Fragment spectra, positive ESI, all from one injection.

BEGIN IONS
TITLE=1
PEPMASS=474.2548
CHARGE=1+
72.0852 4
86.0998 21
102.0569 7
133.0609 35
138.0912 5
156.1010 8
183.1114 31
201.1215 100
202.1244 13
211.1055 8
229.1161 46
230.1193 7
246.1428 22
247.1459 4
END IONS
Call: Composition C20H36N5O8+; not identified further. Observed at 1.7 min.
Fragment ions: 102.0569 C4H8NO2+; 133.0609 C4H9N2O3+; 138.0912 C8H12NO+; 246.1428 C10H20N3O4+

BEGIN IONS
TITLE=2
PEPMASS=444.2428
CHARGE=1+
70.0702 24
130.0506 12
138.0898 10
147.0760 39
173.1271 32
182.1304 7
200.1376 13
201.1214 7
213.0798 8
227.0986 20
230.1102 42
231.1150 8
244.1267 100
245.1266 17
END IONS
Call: Ion C19H34N5O7+, likely [M+H]+ of C19H33N5O7; structure open. Observed at 1.8 min.
Fragment ions: 130.0506 C5H8NO3+; 147.0760 C5H11N2O3+; 200.1376 C9H18N3O2+; 227.0986 C5H15N4O6+; 244.1267 C5H18N5O6+; 245.1266 C9H17N4O4+
Structure candidates for C19H33N5O7 [M+H]+, most likely first: CCC(C)C(NC(=O)C(N)CO)C(=O)N1CCCC1C(=O)NC(CCC(N)=O)C(=O)O (in silico) (9%); CC(C)CC(NC(=O)C(N)CO)C(=O)N1CCCC1C(=O)NC(CCC(N)=O)C(=O)O (in silico) (6%); none of these (85%)

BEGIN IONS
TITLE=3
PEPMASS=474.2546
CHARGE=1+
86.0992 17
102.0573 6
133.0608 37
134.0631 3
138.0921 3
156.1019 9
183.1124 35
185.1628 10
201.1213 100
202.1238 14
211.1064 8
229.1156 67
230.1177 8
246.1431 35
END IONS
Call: Composition C20H36N5O8+; not identified further. Observed at 1.6 min.
Fragment ions: 133.0608 C4H9N2O3+; 156.1019 C8H14NO2+; 183.1124 C9H15N2O2+; 229.1156 C5H17N4O6+; 246.1431 C10H20N3O4+

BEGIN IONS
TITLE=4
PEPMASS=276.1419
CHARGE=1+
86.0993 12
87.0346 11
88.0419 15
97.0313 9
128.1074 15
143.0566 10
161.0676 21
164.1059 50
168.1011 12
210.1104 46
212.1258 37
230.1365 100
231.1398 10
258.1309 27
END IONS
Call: Composition C12H22NO6+; not identified further. Likely class: Carboxylic acids and derivatives. Observed at 0.4 min.
Fragment ions: 128.1074 C7H14NO+; 164.1059 C10H14NO+; 168.1011 C9H14NO2+; 230.1365 C11H20NO4+
Structure candidates for C12H23NO7 [M+H-H2O]+, most likely first: CC(C)CC(NCC(=O)C(O)C(O)C(O)CO)C(=O)O (18%); CC(C)CC(NC(C=O)C(O)C(O)C(O)CO)C(=O)O (16%); none of these (66%)

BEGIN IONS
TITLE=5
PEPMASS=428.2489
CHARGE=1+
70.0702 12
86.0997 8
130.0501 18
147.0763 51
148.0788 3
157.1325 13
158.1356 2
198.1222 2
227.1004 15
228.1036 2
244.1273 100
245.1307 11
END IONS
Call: Ion C19H34N5O6+, likely [M+H]+ of C19H33N5O6; structure open. Likely class: Polypeptides. Observed at 2.1 min.
Fragment ions: 130.0501 C5H8NO3+; 147.0763 C5H11N2O3+
Structure candidates for C19H33N5O6 [M+H]+, most likely first: CCC(C)C(NC(=O)C(C)N)C(=O)N1CCCC1C(=O)NC(CCC(N)=O)C(=O)O (in silico) (14%); CC(C)CC(NC(=O)C(C)N)C(=O)N1CCCC1C(=O)NC(CCC(N)=O)C(=O)O (in silico) (9%); none of these (77%)

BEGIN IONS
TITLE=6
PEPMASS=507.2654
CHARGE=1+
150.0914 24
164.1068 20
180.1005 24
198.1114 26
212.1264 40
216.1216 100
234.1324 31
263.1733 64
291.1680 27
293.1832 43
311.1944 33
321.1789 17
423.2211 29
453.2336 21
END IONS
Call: Ion C21H39N4O10+, likely [M+H]+ of C21H38N4O10; structure open. Likely class: Carboxylic acids and derivatives. Observed at 0.8 min.
Fragment ions: 150.0914 C9H12NO+; 164.1068 C10H14NO+; 234.1324 C10H20NO5+; 291.1680 C11H23N4O5+; 321.1789 C12H25N4O6+; 453.2336 C21H33N4O7+
Structure candidates for C21H38N4O10 [M+H]+, most likely first: CC(C)CC(NC(=O)C(NCC(=O)C(O)C(O)C(O)CO)C(C)C)C(=O)NC(CC(N)=O)C(=O)O (in silico) (11%); CCC(C)C(NC(=O)C(NCC(=O)C(O)C(O)C(O)CO)C(C)C)C(=O)NC(CC(N)=O)C(=O)O (in silico) (5%); none of these (84%)

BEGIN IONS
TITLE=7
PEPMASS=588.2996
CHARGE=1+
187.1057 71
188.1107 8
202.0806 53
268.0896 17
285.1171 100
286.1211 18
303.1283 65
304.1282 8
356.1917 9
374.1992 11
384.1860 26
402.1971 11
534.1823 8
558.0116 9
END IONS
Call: Ion C24H42N7O10+, likely [M+H]+ of C24H41N7O10; structure open. Observed at 1.7 min.

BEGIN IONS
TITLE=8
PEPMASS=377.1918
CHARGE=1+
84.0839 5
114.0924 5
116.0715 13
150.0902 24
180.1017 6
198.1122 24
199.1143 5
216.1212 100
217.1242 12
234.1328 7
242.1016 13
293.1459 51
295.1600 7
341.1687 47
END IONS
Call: Ion C16H29N2O8+, likely [M+H]+ of C16H28N2O8; structure open. Observed at 0.7 min.
Fragment ions: 114.0924 C6H12NO+; 116.0715 C5H10NO2+; 150.0902 C9H12NO+; 180.1017 C10H14NO2+; 198.1122 C10H16NO3+; 216.1212 C10H18NO4+; 234.1328 C10H20NO5+; 242.1016 C11H16NO5+; 341.1687 C16H25N2O6+
Structure candidates for C16H28N2O8 [M+H]+, most likely first: CC(C)C(NCC(=O)C(O)C(O)C(O)CO)C(=O)N1CCCC1C(=O)O (in silico) (14%); none of these (86%)

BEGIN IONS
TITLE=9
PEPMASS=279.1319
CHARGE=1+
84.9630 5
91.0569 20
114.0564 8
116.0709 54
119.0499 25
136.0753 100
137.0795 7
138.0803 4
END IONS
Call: tyrosyl-proline, C14H18N2O4, [M+H]+, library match (level 2). SMILES NC(Cc1ccc(O)cc1)C(=O)N1CCCC1C(=O)O Stereochemistry is not determined. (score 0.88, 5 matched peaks). Observed at 1.1 min.
Fragment ions: 114.0564 C5H8NO2+ from *N1CCCC1C(=O)O; 116.0709 C5H10NO2+ from *N1CCCC1C(=O)O; 119.0499 C8H7O+; 136.0753 C8H10NO+ tyrosine immonium

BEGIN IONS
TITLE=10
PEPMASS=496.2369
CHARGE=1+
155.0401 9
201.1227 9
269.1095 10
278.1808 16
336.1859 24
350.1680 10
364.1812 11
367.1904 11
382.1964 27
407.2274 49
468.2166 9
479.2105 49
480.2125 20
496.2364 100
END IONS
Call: Ion C20H35N5NaO8+, likely [M+Na]+ of C20H35N5O8; structure open. Observed at 1.7 min.
Fragment ions: 278.1808 C10H24N5O4+; 367.1904 C18H27N2O6+; 479.2105 C20H32N4NaO8+; 496.2364 C20H35N5NaO8+ (precursor)

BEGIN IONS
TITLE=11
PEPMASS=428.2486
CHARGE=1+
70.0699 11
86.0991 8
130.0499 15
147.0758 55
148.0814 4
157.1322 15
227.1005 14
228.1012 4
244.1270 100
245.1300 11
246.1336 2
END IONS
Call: Ion C19H34N5O6+, likely [M+H]+ of C19H33N5O6; structure open. Observed at 2.0 min.
Fragment ions: 130.0499 C5H8NO3+; 147.0758 C5H11N2O3+
Structure candidates for C19H33N5O6 [M+H]+, most likely first: CCC(C)C(NC(=O)C(C)N)C(=O)N1CCCC1C(=O)NC(CCC(N)=O)C(=O)O (in silico) (10%); CC(C)CC(NC(=O)C(C)N)C(=O)N1CCCC1C(=O)NC(CCC(N)=O)C(=O)O (in silico) (7%); none of these (83%)

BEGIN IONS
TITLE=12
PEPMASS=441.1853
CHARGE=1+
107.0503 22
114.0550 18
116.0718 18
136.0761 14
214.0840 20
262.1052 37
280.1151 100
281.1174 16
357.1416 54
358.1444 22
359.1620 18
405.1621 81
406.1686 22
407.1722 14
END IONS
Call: Ion C20H29N2O9+, likely [M+H]+ of C20H28N2O9; structure open. Likely class: Carboxylic acids and derivatives. Observed at 1.2 min.
Fragment ions: 107.0503 C7H7O+; 114.0550 C5H8NO2+; 116.0718 C5H10NO2+; 136.0761 C8H10NO+; 359.1620 C19H23N2O5+; 405.1621 C20H25N2O7+
Structure candidates for C20H28N2O9 [M+H]+, most likely first: O=C(CNC(Cc1ccc(O)cc1)C(=O)N1CCCC1C(=O)O)C(O)C(O)C(O)CO (in silico) (7%); O=C(O)C1CCCN1C(=O)C(Cc1ccc(O)cc1)NCC1(O)OC(CO)C(O)C1O (in silico) (6%); none of these (87%)

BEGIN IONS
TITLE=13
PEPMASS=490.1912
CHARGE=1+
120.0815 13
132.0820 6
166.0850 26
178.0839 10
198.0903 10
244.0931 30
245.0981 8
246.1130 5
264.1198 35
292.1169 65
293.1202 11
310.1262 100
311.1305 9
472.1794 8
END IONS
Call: Ion C21H32NO12+, likely [M+H]+ of C21H31NO12; structure open. Observed at 0.8 min.
Fragment ions: 120.0815 C8H10N+; 132.0820 C9H10N+; 166.0850 C9H12NO2+; 198.0903 C13H12NO+; 246.1130 C14H16NO3+; 292.1169 C15H18NO5+; 472.1794 C21H30NO11+
Structure candidates for C21H31NO12 [M+H]+, most likely first: O=C(O)C(Cc1ccccc1)NCC1(O)OCC(O)C(OC2OC(CO)C(O)C(O)C2O)C1O (24%); O=C(O)C(Cc1ccccc1)NCC1(O)OC(CO)C(OC2OC(CO)C(O)C(O)C2O)C1O (in silico) (6%); none of these (70%)

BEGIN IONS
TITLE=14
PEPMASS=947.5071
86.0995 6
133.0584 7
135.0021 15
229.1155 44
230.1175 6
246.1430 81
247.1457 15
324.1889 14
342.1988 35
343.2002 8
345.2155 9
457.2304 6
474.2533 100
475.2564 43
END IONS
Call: Unknown. Observed at 1.8 min.

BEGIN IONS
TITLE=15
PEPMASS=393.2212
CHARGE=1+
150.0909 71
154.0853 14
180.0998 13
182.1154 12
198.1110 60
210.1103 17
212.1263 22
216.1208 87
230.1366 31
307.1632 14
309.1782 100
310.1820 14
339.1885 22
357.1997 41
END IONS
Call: Ion C17H33N2O8+, likely [M+H]+ of C17H32N2O8; structure open. Observed at 2.3 min.
Fragment ions: 150.0909 C9H12NO+; 154.0853 C8H12NO2+; 198.1110 C10H16NO3+; 212.1263 C11H18NO3+; 230.1366 C11H20NO4+; 357.1997 C17H29N2O6+

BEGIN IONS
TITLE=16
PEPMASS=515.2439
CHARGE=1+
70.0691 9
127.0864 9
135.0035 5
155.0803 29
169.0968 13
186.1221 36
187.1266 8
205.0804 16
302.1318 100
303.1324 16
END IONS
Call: Ion C21H35N6O9+, likely [M+H]+ of C21H34N6O9; structure open. Likely class: Carboxylic acids and derivatives. Observed at 1.3 min.
Fragment ions: 127.0864 C6H11N2O+; 135.0035 C2H3N2O5+; 169.0968 C8H13N2O2+
Structure candidates for C21H34N6O9 [M+H]+, most likely first: CC(C)C(NC(=O)C(N)CC(N)=O)C(=O)N1CCCC1C(=O)NCC(=O)NC(CCC(=O)O)C(=O)O (in silico) (21%); none of these (79%)

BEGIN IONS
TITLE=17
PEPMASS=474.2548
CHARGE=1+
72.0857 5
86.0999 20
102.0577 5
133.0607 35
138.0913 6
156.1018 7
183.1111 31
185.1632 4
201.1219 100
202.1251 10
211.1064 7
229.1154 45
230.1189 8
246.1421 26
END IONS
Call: Composition C20H36N5O8+; not identified further. Observed at 1.7 min.
Fragment ions: 133.0607 C4H9N2O3+; 138.0913 C8H12NO+; 156.1018 C8H14NO2+; 229.1154 C5H17N4O6+

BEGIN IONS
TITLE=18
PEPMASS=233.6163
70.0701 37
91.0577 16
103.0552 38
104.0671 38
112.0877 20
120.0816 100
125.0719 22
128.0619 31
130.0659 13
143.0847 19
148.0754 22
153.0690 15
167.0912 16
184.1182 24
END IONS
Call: Not annotated. Observed at 0.7 min.

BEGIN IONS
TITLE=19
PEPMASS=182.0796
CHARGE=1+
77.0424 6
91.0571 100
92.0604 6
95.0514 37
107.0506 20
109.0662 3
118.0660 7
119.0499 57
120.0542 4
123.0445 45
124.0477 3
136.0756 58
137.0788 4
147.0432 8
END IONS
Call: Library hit: Tyrosine; C9H11NO3; [M+H]+; NC(Cc1ccc(O)cc1)C(=O)O. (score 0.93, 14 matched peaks). Observed at 0.4 min.
Fragment ions: 107.0506 C7H7O+ hydroxybenzyl; 109.0662 C7H9O+ from *Cc1ccc(O)cc1; 118.0660 C8H8N+; 119.0499 C8H7O+; 123.0445 C7H7O2+; 136.0756 C8H10NO+ tyrosine immonium; 147.0432 C9H7O2+

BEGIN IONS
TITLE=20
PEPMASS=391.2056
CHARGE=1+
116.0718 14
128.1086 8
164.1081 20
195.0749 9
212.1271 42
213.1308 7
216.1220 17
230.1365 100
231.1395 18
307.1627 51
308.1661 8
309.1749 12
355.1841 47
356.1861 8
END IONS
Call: Ion C17H31N2O8+, likely [M+H]+ of C17H30N2O8; structure open. Observed at 2.1 min.
Fragment ions: 116.0718 C5H10NO2+; 128.1086 C7H14NO+; 164.1081 C10H14NO+; 195.0749 C9H11N2O3+; 212.1271 C11H18NO3+; 216.1220 C10H18NO4+; 230.1365 C11H20NO4+; 355.1841 C17H27N2O6+
Structure candidates for C17H30N2O8 [M+H]+, most likely first: CC(C)CC(NCC(=O)C(O)C(O)C(O)CO)C(=O)N1CCCC1C(=O)O (in silico) (17%); CCC(C)C(NCC(=O)C(O)C(O)C(O)CO)C(=O)N1CCCC1C(=O)O (in silico) (3%); none of these (80%)

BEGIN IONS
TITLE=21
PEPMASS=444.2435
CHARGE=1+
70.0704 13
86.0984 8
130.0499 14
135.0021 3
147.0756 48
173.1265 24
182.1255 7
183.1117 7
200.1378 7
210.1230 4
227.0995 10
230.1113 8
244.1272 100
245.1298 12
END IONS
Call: Ion C19H34N5O7+, likely [M+H]+ of C19H33N5O7; structure open. Observed at 1.9 min.
Fragment ions: 86.0984 C5H12N+; 130.0499 C5H8NO3+; 147.0756 C5H11N2O3+; 200.1378 C9H18N3O2+; 210.1230 C10H16N3O2+; 227.0995 C5H15N4O6+
Structure candidates for C19H33N5O7 [M+H]+, most likely first: CCC(C)C(NC(=O)C(N)CO)C(=O)N1CCCC1C(=O)NC(CCC(N)=O)C(=O)O (in silico) (13%); CC(C)CC(NC(=O)C(N)CO)C(=O)N1CCCC1C(=O)NC(CCC(N)=O)C(=O)O (in silico) (6%); none of these (81%)

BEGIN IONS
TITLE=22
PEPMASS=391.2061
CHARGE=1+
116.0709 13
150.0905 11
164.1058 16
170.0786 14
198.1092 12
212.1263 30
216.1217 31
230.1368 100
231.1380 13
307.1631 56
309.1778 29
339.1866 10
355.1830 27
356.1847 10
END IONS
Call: Ion C17H31N2O8+, likely [M+H]+ of C17H30N2O8; structure open. Observed at 2.1 min.
Fragment ions: 116.0709 C5H10NO2+; 150.0905 C9H12NO+; 164.1058 C10H14NO+; 212.1263 C11H18NO3+; 216.1217 C10H18NO4+; 230.1368 C11H20NO4+; 355.1830 C17H27N2O6+
Structure candidates for C17H30N2O8 [M+H]+, most likely first: CC(C)CC(NCC(=O)C(O)C(O)C(O)CO)C(=O)N1CCCC1C(=O)O (in silico) (17%); CCC(C)C(NCC(=O)C(O)C(O)C(O)CO)C(=O)N1CCCC1C(=O)O (in silico) (3%); none of these (80%)

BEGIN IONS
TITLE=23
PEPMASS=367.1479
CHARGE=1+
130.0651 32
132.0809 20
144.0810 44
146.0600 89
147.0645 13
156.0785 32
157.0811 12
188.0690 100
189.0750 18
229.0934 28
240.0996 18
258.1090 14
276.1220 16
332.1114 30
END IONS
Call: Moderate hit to 1-beta-D-Glucopyranosyl-L-tryptophan, c1cccc2c(CC(N)C(=O)O)cn(C3OC(CO)C(O)C(O)C3O)c12; C17H22N2O7 as [M+H]+. The formula is firmer than the structure. Observed at 1.4 min.
Fragment ions: 130.0651 C9H8N+; 132.0809 C9H10N+; 144.0810 C10H10N+; 146.0600 C9H8NO+; 276.1220 C15H18NO4+; 332.1114 C17H18NO6+

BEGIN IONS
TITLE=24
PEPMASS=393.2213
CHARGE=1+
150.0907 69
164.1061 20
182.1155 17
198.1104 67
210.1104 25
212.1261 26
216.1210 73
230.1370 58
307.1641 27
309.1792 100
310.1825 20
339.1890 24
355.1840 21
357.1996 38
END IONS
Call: Ion C17H33N2O8+, likely [M+H]+ of C17H32N2O8; structure open. Observed at 2.3 min.
Fragment ions: 150.0907 C9H12NO+; 164.1061 C10H14NO+; 212.1261 C11H18NO3+; 216.1210 C10H18NO4+; 230.1370 C11H20NO4+; 307.1641 C16H23N2O4+; 357.1996 C17H29N2O6+

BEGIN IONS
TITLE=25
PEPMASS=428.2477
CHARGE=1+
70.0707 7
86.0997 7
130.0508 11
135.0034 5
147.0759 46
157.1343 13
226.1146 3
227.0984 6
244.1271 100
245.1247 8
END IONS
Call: Ion C19H34N5O6+, likely [M+H]+ of C19H33N5O6; structure open. Likely class: Polypeptides. Observed at 2.0 min.
Fragment ions: 130.0508 C5H8NO3+; 135.0034 C2H3N2O5+; 147.0759 C5H11N2O3+; 157.1343 C8H17N2O+; 227.0984 C5H15N4O6+; 245.1247 C9H17N4O4+
Structure candidates for C19H33N5O6 [M+H]+, most likely first: CCC(C)C(NC(=O)C(C)N)C(=O)N1CCCC1C(=O)NC(CCC(N)=O)C(=O)O (in silico) (14%); CC(C)CC(NC(=O)C(C)N)C(=O)N1CCCC1C(=O)NC(CCC(N)=O)C(=O)O (in silico) (9%); none of these (77%)

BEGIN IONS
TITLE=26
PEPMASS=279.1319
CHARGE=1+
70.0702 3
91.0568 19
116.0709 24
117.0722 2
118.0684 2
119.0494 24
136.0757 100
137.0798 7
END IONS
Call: Putatively tyrosyl-proline (C14H18N2O4, [M+H]+): NC(Cc1ccc(O)cc1)C(=O)N1CCCC1C(=O)O. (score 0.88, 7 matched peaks). Observed at 1.1 min.
Fragment ions: 116.0709 C5H10NO2+ from *N1CCCC1C(=O)O; 119.0494 C8H7O+; 136.0757 C8H10NO+ tyrosine immonium

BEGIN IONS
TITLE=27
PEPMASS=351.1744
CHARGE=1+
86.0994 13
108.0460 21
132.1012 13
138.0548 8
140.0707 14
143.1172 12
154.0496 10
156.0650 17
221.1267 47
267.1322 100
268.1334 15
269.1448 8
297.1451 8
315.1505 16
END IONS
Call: Ion C14H27N2O8+, likely [M+H]+ of C14H26N2O8; structure open. Likely class: Carboxylic acids and derivatives. Observed at 1.0 min.
Fragment ions: 108.0460 C6H6NO+; 132.1012 C6H14NO2+; 138.0548 C7H8NO2+; 140.0707 C7H10NO2+; 143.1172 C7H15N2O+; 154.0496 C7H8NO3+; 156.0650 C7H10NO3+; 297.1451 C14H21N2O5+

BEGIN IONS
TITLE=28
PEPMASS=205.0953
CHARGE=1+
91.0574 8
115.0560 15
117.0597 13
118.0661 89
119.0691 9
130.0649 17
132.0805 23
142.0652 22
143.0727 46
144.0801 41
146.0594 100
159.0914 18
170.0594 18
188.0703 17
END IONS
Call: Level 2: Tryptophan | C11H12N2O2 | [M+H]+ | NC(Cc1c[nH]c2ccccc12)C(=O)O. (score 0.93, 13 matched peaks). Observed at 1.3 min.
Fragment ions: 115.0560 C9H7+; 118.0661 C8H8N+ from *c1c[nH]c2ccccc12; 130.0649 C9H8N+ indolylmethyl (quinolinium); 132.0805 C9H10N+ from *Cc1c[nH]c2ccccc12; 142.0652 C10H8N+; 144.0801 C10H10N+; 146.0594 C9H8NO+; 159.0914 C10H11N2+ tryptophan immonium; 170.0594 C11H8NO+; 188.0703 C11H10NO2+

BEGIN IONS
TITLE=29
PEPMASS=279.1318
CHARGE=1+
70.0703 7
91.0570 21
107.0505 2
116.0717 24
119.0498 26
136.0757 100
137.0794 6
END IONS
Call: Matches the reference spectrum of tyrosyl-proline. Formula C14H18N2O4, ion [M+H]+, structure c1cc(O)ccc1CC(N)C(=O)N1CCCC1C(=O)O. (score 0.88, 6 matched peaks). Observed at 1.1 min.
Fragment ions: 116.0717 C5H10NO2+ from *N1CCCC1C(=O)O; 119.0498 C8H7O+; 136.0757 C8H10NO+ tyrosine immonium

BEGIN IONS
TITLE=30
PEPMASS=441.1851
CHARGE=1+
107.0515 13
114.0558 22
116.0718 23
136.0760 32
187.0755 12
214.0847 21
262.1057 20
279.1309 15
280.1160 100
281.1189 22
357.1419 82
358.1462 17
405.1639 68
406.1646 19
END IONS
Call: Ion C20H29N2O9+, likely [M+H]+ of C20H28N2O9; structure open. Observed at 1.3 min.
Fragment ions: 114.0558 C5H8NO2+; 116.0718 C5H10NO2+; 136.0760 C8H10NO+; 187.0755 C12H11O2+; 214.0847 C13H12NO2+; 405.1639 C20H25N2O7+
Structure candidates for C20H28N2O9 [M+H]+, most likely first: O=C(CNC(Cc1ccc(O)cc1)C(=O)N1CCCC1C(=O)O)C(O)C(O)C(O)CO (in silico) (7%); O=C(O)C1CCCN1C(=O)C(Cc1ccc(O)cc1)NCC1(O)OC(CO)C(O)C1O (in silico) (6%); none of these (87%)

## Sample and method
Source given for the study: food metagenome
Instrument: maXis
Method: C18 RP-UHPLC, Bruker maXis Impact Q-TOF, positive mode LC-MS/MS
Material: food and beverage
Extract: ethanol
Project: Global Foodomics dataset 3500
Repository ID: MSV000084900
